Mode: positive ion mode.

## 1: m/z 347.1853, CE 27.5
55.0551	418	C4H7+
67.0548	170	C5H7+
79.0548	89	C6H7+
81.0705	209	C6H9+
91.0546	190	C7H7+
95.0857	165	C7H11+
97.0648	68	C6H9O+
131.0489	68	C9H7O+
137.0595	101	C8H9O2+
141.0695	340	C11H9+
143.0854	172	C11H11+
153.0697	101	C12H9+
154.0774	73
155.0860	371	C12H11+
167.0849	72	C13H11+
169.0647	84	C12H9O+
171.0799	293	C12H11O+
181.0645	623	C13H9O+
183.0801	533	C13H11O+
195.0821	79
199.0754	999	C13H11O2+
201.0911	190	C13H13O2+
205.0861	236	C12H13O3+
209.0967	183
265.1591	109	C19H21O+ (loss of CH6O4)
293.1530	143	C20H21O2+ (loss of 3 H2O)
311.1634	404	C20H23O3+ (loss of 2 H2O)
329.1737	328	C20H25O4+ (loss of H2O)
Interpretation: The ion is C20H27O5+. Estimated probability 0.99.

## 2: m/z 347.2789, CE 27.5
55.0551	631	C4H7+
57.0343	159	C3H5O+
57.0707	519	C4H9+
67.0549	290	C5H7+
69.0705	999	C5H9+
71.0862	297	C5H11+
79.0547	200	C6H7+
81.0704	490	C6H9+
83.0860	683	C6H11+
85.1017	124	C6H13+
93.0702	345	C7H9+
95.0858	394	C7H11+
97.0651	213	C6H9O+
97.1015	368	C7H13+
107.0858	288	C8H11+
109.1014	179	C8H13+
111.0808	130	C7H11O+
121.1012	288	C9H13+
123.1168	82	C9H15+
125.0960	88	C8H13O+
135.1168	246	C10H15+
139.1117	91	C9H15O+
149.1323	193	C11H17+
163.1479	116	C12H19+
219.2105	242	C16H27+
237.2207	243	C16H29O+
255.2318	88	C16H31O2+ (loss of C3H8O3)
329.2680	975
Interpretation: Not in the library, but it fragments like MG 16:1 offset by +18.0106 = +H2O. That gives C19H39O5+. Most simply water added: a hydrated form, or a less dehydrated ion of the same compound, position undetermined. Treat the relationship as a lead only.

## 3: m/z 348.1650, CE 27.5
61.0290	33
69.0341	67
85.0289	279	C4H5O2+
91.0546	194	C7H7+
95.0494	35
97.0286	85
119.0492	205	C8H7O+
127.0388	35
145.0495	34	C6H9O4+
151.0752	999	C9H11O2+
169.0856	70	C9H13O3+
Interpretation: [M+NH4]+ of C15H22O8. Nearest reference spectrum Homovanillyl alcohol 4-O-glucoside, COc1cc(CCO)ccc1OC1OC(CO)C(O)C(O)C1O; the fit is partial, so an isomer is as likely. (Organic oxygen compounds > Organooxygen compounds).

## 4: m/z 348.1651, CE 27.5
85.0289	56	C4H5O2+
97.0286	43	C5H5O2+
107.0494	999	C7H7O+
136.0616	283
151.0752	55	C9H11O2+
Interpretation: Ion C15H26NO8+, likely [M+NH4]+ of C15H22O8; structure open. Estimated probability 0.98.

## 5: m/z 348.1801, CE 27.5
122.0361	70
137.0595	999	C8H9O2+
149.0595	54	C9H9O2+
151.0751	36
165.0909	32
195.1012	51	C11H15O3+
235.1113	33
263.1061	41	C18H15O2+ (loss of CH11NO3)
281.1163	83	C18H17O3+ (loss of CH9NO2)
285.1112	43	C17H17O4+ (loss of C2H9NO)
313.1422	41
Interpretation: Ion C19H26NO5+, likely [M+NH4]+ of C19H22O5; structure open. Estimated probability 0.86.

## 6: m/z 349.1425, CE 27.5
55.0549	53	C4H7+
56.0502	53	C3H6N+
57.0342	87	C3H5O+
58.9957	93	C2H3S+
76.0222	106	C2H6NS+
79.0546	99	C6H7+
81.0704	999	C6H9+
84.0449	863	C4H6NO+
85.0109	44	C4H5S+
86.0064	69	C3H4NS+
86.9904	148	C3H3OS+
87.0267	425	C4H7S+
99.0807	103	C6H11O+
105.0007	142	C3H5O2S+
113.0420	36
122.0270	324	C3H8NO2S+
130.0497	111	C5H8NO3+
132.0112	149	C4H6NO2S+
138.0912	38
142.0316	46	C6H8NOS+
156.0835	36
159.0472	136	C7H11O2S+
188.0379	39
202.0893	503	C9H16NO2S+
203.0734	137	C9H15O3S+
220.1006	108	C9H18NO3S+
331.1286	67
349.1427	162	precursor
Interpretation: Ion C14H25N2O6S+, likely [M+H]+ of C14H24N2O6S; structure open. Estimated probability 0.91.

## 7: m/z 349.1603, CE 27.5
69.0341	75	C4H5O+
79.0548	195	C6H7+
81.0704	892	C6H9+
85.0289	314	C4H5O2+
97.0288	258	C5H5O2+
97.0652	68	C6H9O+
107.0493	58	C7H7O+
109.0287	56	C6H5O2+
109.0651	519	C7H9O+
124.0760	116	C7H10NO+
125.0599	125	C7H9O2+
127.0390	43	C6H7O3+
135.0440	54	C8H7O2+
140.0704	183	C7H10NO2+
148.0754	58	C9H10NO+
152.0703	212	C8H10NO2+
170.0809	999	C8H12NO3+
194.0809	419
212.0920	199	C10H14NO4+
236.0916	73	C12H14NO4+
278.1020	53	C14H16NO5+ (loss of H9NO3)
332.1334	294	C14H22NO8+ (loss of NH3)
Interpretation: The ion is C14H25N2O8+. Estimated probability 0.99.

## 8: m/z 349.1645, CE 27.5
103.0546	78	C8H7+
117.0699	41	C9H9+
122.0363	31
131.0491	166	C9H7O+
137.0596	352	C8H9O2+
161.0594	37
161.0960	52	C11H13O+
163.0752	999	C10H11O2+
189.0909	136	C12H13O2+
207.1014	48	C12H15O3+
Interpretation: Ion C19H25O6+, likely [M+H]+ of C19H24O6; structure open. Estimated probability 0.79.
Ranked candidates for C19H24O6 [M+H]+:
- COc1cc(CC(CO)Oc2ccc(CCCO)cc2O)ccc1O (0.10)
- COc1cc(CC(CO)C(CO)Cc2ccc(O)c(O)c2)ccc1O (0.06)
- COc1cc(C(O)COc2ccc(CCCO)cc2OC)ccc1O (0.04)
- other (0.80)

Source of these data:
Species named by the depositors: Cycas revoluta
Acquired on: Q Exactive
Dataset: Reference metabolome of Cycas revoluta, several tissues, redundant spectra removed
